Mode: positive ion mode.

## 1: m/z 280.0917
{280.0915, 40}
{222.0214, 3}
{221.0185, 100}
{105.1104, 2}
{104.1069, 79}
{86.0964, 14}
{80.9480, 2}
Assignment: Best structure, with high confidence: Glycero-3-phosphocholine, C[N+](C)(C)CCOP(=O)([O-])OCC(O)CO (C8H20NO6P, [M+Na]+). Estimated probability 0.98. Observed at 0.3 min.
Possible structures for C8H20NO6P [M+Na]+ (probability): Glycero-3-phosphocholine, C[N+](C)(C)CCOP(=O)([O-])OCC(O)CO, p=98%; other, p=2%
Peak assignments: 280.0915: C8H20NNaO6P+ precursor; 221.0185: C5H11NaO6P+ loss of C3H9N; 104.1069: C5H14NO+ choline; 86.0964: C5H12N+

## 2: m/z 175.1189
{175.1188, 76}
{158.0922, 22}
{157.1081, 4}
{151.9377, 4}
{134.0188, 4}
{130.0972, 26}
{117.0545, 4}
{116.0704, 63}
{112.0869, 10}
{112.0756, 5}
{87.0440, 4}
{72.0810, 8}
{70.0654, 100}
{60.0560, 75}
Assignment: Neutral formula C6H14N4O2 ([M+H]+); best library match Arginine, SMILES N=C(N)NCCCC(N)C(=O)O. Observed at 0.3 min.
Peak assignments: 175.1188: C6H15N4O2+ precursor; 158.0922: C6H12N3O2+ loss of NH3; 157.1081: C6H13N4O+ loss of H2O; 130.0972: C5H12N3O+ loss of CH3NO; 116.0704: C5H10NO2+ loss of CH5N3; 112.0869: C5H10N3+ loss of CH5NO2; 72.0810: C4H10N+; 70.0654: C4H8N+

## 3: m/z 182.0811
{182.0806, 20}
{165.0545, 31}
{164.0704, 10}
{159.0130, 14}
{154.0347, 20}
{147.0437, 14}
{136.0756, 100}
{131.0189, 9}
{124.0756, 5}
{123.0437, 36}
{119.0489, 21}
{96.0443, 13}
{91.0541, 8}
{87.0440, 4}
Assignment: Formula C9H11NO3, ion [M+H]+. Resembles Tyrosine (NC(Cc1ccc(O)cc1)C(=O)O) but not peak for peak; possibly an isomer. Observed at 0.4 min.
Peak assignments: 182.0806: C9H12NO3+ precursor; 165.0545: C9H9O3+ loss of NH3; 147.0437: C9H7O2+ loss of H2O + NH3; 136.0756: C8H10NO+ loss of CH2O2; 123.0437: C7H7O2+ loss of C2H5NO; 119.0489: C8H7O+ loss of CH5NO2; 91.0541: C7H7+ loss of C2H5NO3

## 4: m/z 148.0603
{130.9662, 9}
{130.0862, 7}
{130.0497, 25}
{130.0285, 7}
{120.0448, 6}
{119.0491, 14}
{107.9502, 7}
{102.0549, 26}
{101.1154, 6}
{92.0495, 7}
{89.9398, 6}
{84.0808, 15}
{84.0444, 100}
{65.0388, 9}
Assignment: Best structure, with high confidence: glutamic acid, NC(CCC(=O)O)C(=O)O (C5H9NO4, [M+H]+). Estimated probability 0.91. Observed at 0.4 min.
Possible structures for C5H9NO4 [M+H]+ (probability): glutamic acid, NC(CCC(=O)O)C(=O)O, p=91%; other, p=9%
Peak assignments: 130.0497: C5H8NO3+ loss of H2O; 102.0549: C4H8NO2+ loss of CH2O2; 84.0444: C4H6NO+ loss of CH2O2 + H2O

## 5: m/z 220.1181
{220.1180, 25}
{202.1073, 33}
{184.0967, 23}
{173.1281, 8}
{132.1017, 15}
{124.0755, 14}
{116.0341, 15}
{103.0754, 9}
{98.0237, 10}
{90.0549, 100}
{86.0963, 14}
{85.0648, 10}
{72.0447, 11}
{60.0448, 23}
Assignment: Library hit: pantothenic acid; C9H17NO5; [M+H]+; CC(C)(CO)C(O)C(O)=NCCC(=O)O. Observed at 0.5 min.
Peak assignments: 220.1180: C9H18NO5+ precursor; 202.1073: C9H16NO4+ loss of H2O; 184.0967: C9H14NO3+ loss of 2 H2O; 124.0755: C7H10NO+ loss of C2H8O4; 116.0341: C4H6NO3+; 103.0754: C5H11O2+; 98.0237: C4H4NO2+; 90.0549: C3H8NO2+; 86.0963: C5H12N+; 85.0648: C5H9O+; 72.0447: C3H6NO+

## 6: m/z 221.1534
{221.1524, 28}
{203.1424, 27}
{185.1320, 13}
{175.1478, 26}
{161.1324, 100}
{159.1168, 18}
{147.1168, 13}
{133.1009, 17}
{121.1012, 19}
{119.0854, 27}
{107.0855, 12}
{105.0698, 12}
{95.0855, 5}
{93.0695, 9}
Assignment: Ion formula C14H21O2+; adduct and structure open. Estimated probability 1.00. Observed at 3.0 min.
Peak assignments: 221.1524: C14H21O2+ precursor; 203.1424: C14H19O+ loss of H2O; 185.1320: C14H17+ loss of 2 H2O; 175.1478: C13H19+ loss of CH2O2; 161.1324: C12H17+ loss of C2H4O2; 159.1168: C12H15+ loss of C2H6O2; 147.1168: C11H15+ loss of C3H6O2; 133.1009: C10H13+ loss of C4H8O2; 121.1012: C9H13+; 119.0854: C9H11+; 107.0855: C8H11+; 105.0698: C8H9+; 95.0855: C7H11+; 93.0695: C7H9+

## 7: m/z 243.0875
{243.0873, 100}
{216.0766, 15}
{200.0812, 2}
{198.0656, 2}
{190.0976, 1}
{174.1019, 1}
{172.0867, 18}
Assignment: Neutral formula C12H10N4O2 ([M+H]+); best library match lumichrome, SMILES Cc1cc2nc3[nH]c(=O)[nH]c(=O)c3nc2cc1C. Observed at 3.2 min.
Peak assignments: 243.0873: C12H11N4O2+ precursor; 216.0766: C11H10N3O2+ loss of HCN; 200.0812: C11H10N3O+ loss of HNCO; 198.0656: C11H8N3O+ loss of CH3NO; 172.0867: C10H10N3+ loss of C2HNO2

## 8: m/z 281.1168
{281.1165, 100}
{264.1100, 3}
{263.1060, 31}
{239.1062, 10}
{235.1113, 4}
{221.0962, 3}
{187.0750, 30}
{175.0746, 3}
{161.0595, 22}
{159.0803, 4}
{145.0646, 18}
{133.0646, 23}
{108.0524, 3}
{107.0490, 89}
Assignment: Ion formula C18H17O3+; adduct and structure open. Estimated probability 1.00. Observed at 3.2 min.
Peak assignments: 281.1165: C18H17O3+ precursor; 263.1060: C18H15O2+ loss of H2O; 239.1062: C16H15O2+ loss of C2H2O; 235.1113: C17H15O+ loss of CH2O2; 187.0750: C12H11O2+ loss of C6H6O; 161.0595: C10H9O2+; 159.0803: C11H11O+; 145.0646: C10H9O+; 133.0646: C9H9O+; 107.0490: C7H7O+

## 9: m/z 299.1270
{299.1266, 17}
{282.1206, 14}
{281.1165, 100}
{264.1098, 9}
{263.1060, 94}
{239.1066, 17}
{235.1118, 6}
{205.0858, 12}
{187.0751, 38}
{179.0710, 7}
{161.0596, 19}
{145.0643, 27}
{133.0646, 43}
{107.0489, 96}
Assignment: Putatively Enterolactone (C18H18O4, [M+H]+): O=C1OCC(Cc2cccc(O)c2)C1Cc1cccc(O)c1. Observed at 3.3 min.
Peak assignments: 299.1266: C18H19O4+ precursor; 281.1165: C18H17O3+ loss of H2O; 263.1060: C18H15O2+ loss of 2 H2O; 239.1066: C16H15O2+ loss of C2H4O2; 235.1118: C17H15O+ loss of CH2O2 + H2O; 205.0858: C12H13O3+ loss of C6H6O; 187.0751: C12H11O2+; 161.0596: C10H9O2+; 145.0643: C10H9O+; 133.0646: C9H9O+; 107.0489: C7H7O+

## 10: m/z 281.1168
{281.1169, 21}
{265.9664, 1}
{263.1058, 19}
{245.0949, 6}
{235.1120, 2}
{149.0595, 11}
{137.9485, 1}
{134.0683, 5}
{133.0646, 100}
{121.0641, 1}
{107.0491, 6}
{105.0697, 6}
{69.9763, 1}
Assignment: Ion formula C18H17O3+; adduct and structure open. Estimated probability 0.98. Observed at 3.6 min.
Possible structures for C18H18O4 [M+H-H2O]+ (probability): Enterolactone, O=C1OCC(Cc2cccc(O)c2)C1Cc1cccc(O)c1, p=30%; other, p=70%
Peak assignments: 281.1169: C18H17O3+ precursor; 263.1058: C18H15O2+ loss of H2O; 245.0949: C18H13O+ loss of 2 H2O; 149.0595: C9H9O2+; 133.0646: C9H9O+; 107.0491: C7H7O+; 105.0697: C8H9+

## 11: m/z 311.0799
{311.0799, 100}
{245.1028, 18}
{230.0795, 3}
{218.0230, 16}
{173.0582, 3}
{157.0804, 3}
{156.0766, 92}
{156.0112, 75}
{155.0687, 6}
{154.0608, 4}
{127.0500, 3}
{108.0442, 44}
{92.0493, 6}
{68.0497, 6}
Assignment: Level 2: Sulfadimethoxine | C12H14N4O4S | [M+H]+ | COc1cc(NS(=O)(=O)c2ccc(N)cc2)nc(OC)n1 The isomer Sulfadoxine (COc1ncnc(NS(=O)(=O)c2ccc(N)cc2)c1OC) fits about as well. Observed at 3.6 min.
Peak assignments: 311.0799: C12H15N4O4S+ precursor; 245.1028: C12H13N4O2+ loss of H2O2S; 218.0230: C6H8N3O4S+ loss of C6H7N; 156.0766: C6H10N3O2+; 156.0112: C6H6NO2S+; 154.0608: C6H8N3O2+; 127.0500: C5H7N2O2+; 108.0442: C6H6NO+; 92.0493: C6H6N+

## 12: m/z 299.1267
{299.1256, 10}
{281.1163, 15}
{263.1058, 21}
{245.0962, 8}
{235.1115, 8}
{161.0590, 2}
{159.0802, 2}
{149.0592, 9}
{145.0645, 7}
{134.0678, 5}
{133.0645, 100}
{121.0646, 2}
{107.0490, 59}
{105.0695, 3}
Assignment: [M+H]+, C18H18O4, O=C1OCC(Cc2cccc(O)c2)C1Cc1cccc(O)c1, Enterolactone [level 2]. Observed at 4.3 min.
Peak assignments: 299.1256: C18H19O4+ precursor; 281.1163: C18H17O3+ loss of H2O; 263.1058: C18H15O2+ loss of 2 H2O; 245.0962: C18H13O+ loss of 3 H2O; 235.1115: C17H15O+ loss of CH2O2 + H2O; 161.0590: C10H9O2+; 159.0802: C11H11O+; 149.0592: C9H9O2+; 145.0645: C10H9O+; 133.0645: C9H9O+; 121.0646: C8H9O+; 107.0490: C7H7O+; 105.0695: C8H9+

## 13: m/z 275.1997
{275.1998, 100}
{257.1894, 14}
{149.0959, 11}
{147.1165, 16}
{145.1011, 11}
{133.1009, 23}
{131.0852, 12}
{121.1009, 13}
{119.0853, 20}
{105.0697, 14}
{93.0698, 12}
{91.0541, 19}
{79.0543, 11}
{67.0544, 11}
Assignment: Ion formula C18H27O2+; adduct and structure open. Estimated probability 1.00. Observed at 4.3 min.
Peak assignments: 275.1998: C18H27O2+ precursor; 257.1894: C18H25O+ loss of H2O; 149.0959: C10H13O+; 147.1165: C11H15+; 145.1011: C11H13+; 133.1009: C10H13+; 131.0852: C10H11+; 121.1009: C9H13+; 119.0853: C9H11+; 105.0697: C8H9+; 93.0698: C7H9+; 91.0541: C7H7+; 79.0543: C6H7+; 67.0544: C5H7+

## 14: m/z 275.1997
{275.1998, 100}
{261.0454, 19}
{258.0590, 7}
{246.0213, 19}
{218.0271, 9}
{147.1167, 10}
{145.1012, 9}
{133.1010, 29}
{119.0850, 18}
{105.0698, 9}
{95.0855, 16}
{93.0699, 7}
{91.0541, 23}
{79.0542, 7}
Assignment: Ion formula C18H27O2+; adduct and structure open. Estimated probability 0.99. Observed at 4.8 min.
Peak assignments: 275.1998: C18H27O2+ precursor; 147.1167: C11H15+; 145.1012: C11H13+; 133.1010: C10H13+; 119.0850: C9H11+; 105.0698: C8H9+; 95.0855: C7H11+; 93.0699: C7H9+; 91.0541: C7H7+; 79.0542: C6H7+

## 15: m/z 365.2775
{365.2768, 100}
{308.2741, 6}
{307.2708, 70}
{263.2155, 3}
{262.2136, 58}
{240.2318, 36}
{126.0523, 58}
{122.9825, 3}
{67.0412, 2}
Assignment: [M+Na]+ of C19H38N2O3: Lauramidopropyl betaine, CCCCCCCCCCCC(=O)NCCC[N+](C)(C)CC(=O)[O-], or an isomer much like it. Estimated probability 0.94. Observed at 4.9 min.
Possible structures for C19H38N2O3 [M+Na]+ (probability): Lauramidopropyl betaine, CCCCCCCCCCCC(=O)NCCC[N+](C)(C)CC(=O)[O-], p=94%; other, p=6%
Peak assignments: 365.2768: C19H38N2NaO3+ precursor; 307.2708: C17H36N2NaO+ loss of C2H2O2; 262.2136: C15H29NNaO+; 240.2318: C15H30NO+; 126.0523: C4H9NNaO2+

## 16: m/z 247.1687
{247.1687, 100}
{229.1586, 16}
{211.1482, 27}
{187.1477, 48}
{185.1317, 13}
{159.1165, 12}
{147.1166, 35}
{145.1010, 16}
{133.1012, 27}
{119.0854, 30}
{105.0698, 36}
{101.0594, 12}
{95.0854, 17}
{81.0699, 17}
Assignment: Ion formula C16H23O2+; adduct and structure open. Estimated probability 1.00. Observed at 5.1 min.
Peak assignments: 247.1687: C16H23O2+ precursor; 229.1586: C16H21O+ loss of H2O; 211.1482: C16H19+ loss of 2 H2O; 187.1477: C14H19+ loss of C2H4O2; 185.1317: C14H17+ loss of C2H6O2; 159.1165: C12H15+ loss of C4H8O2; 147.1166: C11H15+; 145.1010: C11H13+; 133.1012: C10H13+; 119.0854: C9H11+; 105.0698: C8H9+; 101.0594: C5H9O2+; 95.0854: C7H11+; 81.0699: C6H9+

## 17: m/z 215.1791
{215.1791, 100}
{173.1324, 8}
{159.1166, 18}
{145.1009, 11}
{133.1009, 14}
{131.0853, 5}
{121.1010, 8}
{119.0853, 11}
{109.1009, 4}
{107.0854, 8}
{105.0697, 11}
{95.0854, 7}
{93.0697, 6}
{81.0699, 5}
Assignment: Ion formula C16H23+; adduct and structure open. Estimated probability 1.00. Observed at 5.1 min.
Peak assignments: 215.1791: C16H23+ precursor; 173.1324: C13H17+ loss of C3H6; 159.1166: C12H15+ loss of C4H8; 145.1009: C11H13+ loss of C5H10; 133.1009: C10H13+ loss of C6H10; 131.0853: C10H11+ loss of C6H12; 121.1010: C9H13+ loss of C7H10; 119.0853: C9H11+ loss of C7H12; 109.1009: C8H13+; 107.0854: C8H11+; 105.0697: C8H9+; 95.0854: C7H11+; 93.0697: C7H9+; 81.0699: C6H9+

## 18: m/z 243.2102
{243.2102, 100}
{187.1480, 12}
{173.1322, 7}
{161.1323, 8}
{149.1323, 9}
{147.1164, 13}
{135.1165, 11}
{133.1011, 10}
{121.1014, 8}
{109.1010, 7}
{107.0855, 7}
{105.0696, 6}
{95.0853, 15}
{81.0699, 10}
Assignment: Ion formula C18H27+; adduct and structure open. Estimated probability 1.00. Observed at 5.1 min.
Peak assignments: 243.2102: C18H27+ precursor; 187.1480: C14H19+ loss of C4H8; 173.1322: C13H17+ loss of C5H10; 161.1323: C12H17+ loss of C6H10; 149.1323: C11H17+ loss of C7H10; 147.1164: C11H15+ loss of C7H12; 135.1165: C10H15+; 133.1011: C10H13+; 121.1014: C9H13+; 109.1010: C8H13+; 107.0855: C8H11+; 105.0696: C8H9+; 95.0853: C7H11+; 81.0699: C6H9+

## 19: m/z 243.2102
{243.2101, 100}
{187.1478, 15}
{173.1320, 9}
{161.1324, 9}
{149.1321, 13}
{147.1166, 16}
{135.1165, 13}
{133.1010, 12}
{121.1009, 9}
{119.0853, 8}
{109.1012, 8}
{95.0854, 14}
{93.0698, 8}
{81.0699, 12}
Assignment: Ion formula C18H27+; adduct and structure open. Estimated probability 1.00. Observed at 5.7 min.
Peak assignments: 243.2101: C18H27+ precursor; 187.1478: C14H19+ loss of C4H8; 173.1320: C13H17+ loss of C5H10; 161.1324: C12H17+ loss of C6H10; 149.1321: C11H17+ loss of C7H10; 147.1166: C11H15+ loss of C7H12; 135.1165: C10H15+; 133.1010: C10H13+; 121.1009: C9H13+; 119.0853: C9H11+; 109.1012: C8H13+; 95.0854: C7H11+; 93.0698: C7H9+; 81.0699: C6H9+

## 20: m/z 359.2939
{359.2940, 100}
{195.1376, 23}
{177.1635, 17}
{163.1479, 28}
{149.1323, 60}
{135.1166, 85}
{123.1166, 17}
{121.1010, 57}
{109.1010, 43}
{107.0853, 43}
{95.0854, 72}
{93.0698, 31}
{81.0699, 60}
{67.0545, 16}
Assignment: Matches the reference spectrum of Lithocholic acid. Formula C24H40O3, ion [M+H-H2O]+, structure CC(CCC(=O)O)C1CCC2C3CCC4CC(O)CCC4(C)C3CCC12C. Observed at 6.6 min.
Peak assignments: 359.2940: C24H39O2+ precursor; 195.1376: C12H19O2+; 177.1635: C13H21+; 163.1479: C12H19+; 149.1323: C11H17+; 135.1166: C10H15+; 123.1166: C9H15+; 121.1010: C9H13+; 109.1010: C8H13+; 107.0853: C8H11+; 95.0854: C7H11+; 93.0698: C7H9+; 81.0699: C6H9+; 67.0545: C5H7+

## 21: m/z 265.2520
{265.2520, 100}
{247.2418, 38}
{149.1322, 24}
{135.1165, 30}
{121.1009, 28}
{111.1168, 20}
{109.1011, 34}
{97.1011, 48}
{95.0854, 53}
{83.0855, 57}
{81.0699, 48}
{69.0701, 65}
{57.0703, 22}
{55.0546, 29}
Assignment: Lipid FA 18:1 (C18H34O2, [M+H-H2O]+), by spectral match. Observed at 6.9 min.
Peak assignments: 265.2520: C18H33O+ precursor; 247.2418: C18H31+ loss of H2O; 149.1322: C11H17+; 135.1165: C10H15+; 121.1009: C9H13+; 111.1168: C8H15+; 109.1011: C8H13+; 97.1011: C7H13+; 95.0854: C7H11+; 83.0855: C6H11+; 81.0699: C6H9+; 69.0701: C5H9+; 57.0703: C4H9+; 55.0546: C4H7+

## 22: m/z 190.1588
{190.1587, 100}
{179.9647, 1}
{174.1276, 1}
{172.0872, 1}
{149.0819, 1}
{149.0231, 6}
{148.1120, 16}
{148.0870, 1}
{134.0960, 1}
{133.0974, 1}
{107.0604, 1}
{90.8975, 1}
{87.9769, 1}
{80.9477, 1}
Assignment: Ion formula C13H20N+; adduct and structure open. Estimated probability 1.00. Observed at 9.1 min.
Peak assignments: 190.1587: C13H20N+ precursor; 174.1276: C12H16N+ loss of CH4; 148.1120: C10H14N+ loss of C3H6; 134.0960: C9H12N+ loss of C4H8

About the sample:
Species: Rattus
Instrument: Q Exactive
Preparation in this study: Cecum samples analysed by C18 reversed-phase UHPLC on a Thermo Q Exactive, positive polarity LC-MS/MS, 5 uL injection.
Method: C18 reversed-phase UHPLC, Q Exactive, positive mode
Material: cecum
Title: SEED - Rat Cecum
Accession: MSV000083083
